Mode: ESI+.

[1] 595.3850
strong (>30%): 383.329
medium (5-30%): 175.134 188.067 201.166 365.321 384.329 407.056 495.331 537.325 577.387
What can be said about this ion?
The ion is C33H55O9+. Likely class: Steroids and steroid derivatives. Confidence 0.96. tR 289 s.
Fragment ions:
m/z 365.321 C27H41+
m/z 383.329 C27H43O+
m/z 495.331 C28H47O7+
Chance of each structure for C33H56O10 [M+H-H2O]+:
17% cholestane-3,7,12,25-tetrol-3-glucuronide, CC(CCCC(C)(C)O)C1CCC2C3C(O)CC4CC(OC5OC(C(=O)O)C(O)C(O)C5O)CCC4(C)C3CC(O)C12C
83% none of these

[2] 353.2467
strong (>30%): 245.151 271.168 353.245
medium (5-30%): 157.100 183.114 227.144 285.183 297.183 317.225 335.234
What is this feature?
The ion is C24H33O2+. Likely class: Steroids and steroid derivatives. Confidence 1.00. tR 253 s.
Fragment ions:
m/z 157.100 C12H13+
m/z 227.144 C16H19O+
m/z 271.168 C18H23O2+
m/z 285.183 C19H25O2+
m/z 297.183 C20H25O2+
m/z 317.225 C24H29+
m/z 353.245 precursor

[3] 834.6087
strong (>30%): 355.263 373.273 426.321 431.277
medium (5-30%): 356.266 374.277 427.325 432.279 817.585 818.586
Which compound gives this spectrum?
The ion is C48H84NO10+. Likely class: Steroids and steroid derivatives. Confidence 0.97. tR 272 s.
Fragment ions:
m/z 355.263 C24H35O2+
m/z 373.273 C24H37O3+
m/z 426.321 C24H44NO5+
m/z 431.277 C26H39O5+
m/z 817.585 C48H81O10+
m/z 818.586 C48H82O10+•

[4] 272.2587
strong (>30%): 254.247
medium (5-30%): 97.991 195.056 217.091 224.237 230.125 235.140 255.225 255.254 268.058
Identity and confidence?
The ion is C16H34NO2+. Confidence 0.99. tR 291 s.
Fragment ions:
m/z 224.237 C15H30N+
m/z 254.247 C16H32NO+

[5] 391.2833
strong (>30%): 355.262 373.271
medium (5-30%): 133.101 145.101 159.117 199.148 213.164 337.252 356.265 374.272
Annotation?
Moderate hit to cholic acid, CC(CCC(=O)O)C1CCC2C3C(O)CC4CC(O)CCC4(C)C3CC(O)C12C; C24H40O5 as [M+H-H2O]+. The formula is firmer than the structure. tR 270 s.
Fragment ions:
m/z 133.101 C10H13+
m/z 145.101 C11H13+
m/z 159.117 C12H15+
m/z 199.148 C15H19+
m/z 213.164 C16H21+
m/z 337.252 C24H33O+
m/z 355.262 C24H35O2+
m/z 373.271 C24H37O3+

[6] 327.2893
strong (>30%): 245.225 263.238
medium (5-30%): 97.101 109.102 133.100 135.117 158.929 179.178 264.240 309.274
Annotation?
The ion is C20H39O3+. Likely class: Fatty Acyls. Confidence 0.97. tR 359 s.
Fragment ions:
m/z 97.101 C7H13+
m/z 109.102 C8H13+
m/z 135.117 C10H15+
m/z 245.225 C18H29+
m/z 263.238 C18H31O+

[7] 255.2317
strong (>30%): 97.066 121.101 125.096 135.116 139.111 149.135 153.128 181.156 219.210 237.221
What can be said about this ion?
The ion is C16H31O2+. Confidence 1.00. tR 338 s.
Fragment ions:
m/z 121.101 C9H13+
m/z 125.096 C8H13O+
m/z 135.116 C10H15+
m/z 139.111 C9H15O+
m/z 153.128 C10H17O+
m/z 219.210 C16H27+
m/z 237.221 C16H29O+

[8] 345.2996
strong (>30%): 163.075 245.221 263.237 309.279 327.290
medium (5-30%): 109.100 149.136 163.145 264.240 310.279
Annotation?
C20H41O4+; most likely C20H40O4 as [M+H]+. No structure assigned. Confidence 0.96. tR 359 s.
Fragment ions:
m/z 263.237 C18H31O+
m/z 309.279 C20H37O2+
m/z 327.290 C20H39O3+

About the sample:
Organism: Homo sapiens
MS platform: impact
Material: feces
Extract: ethanol-water (9:1)
Method: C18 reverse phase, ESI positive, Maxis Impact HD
Clinical group: healthy
Time: day 2
Project: Malawi Legume Study
Repository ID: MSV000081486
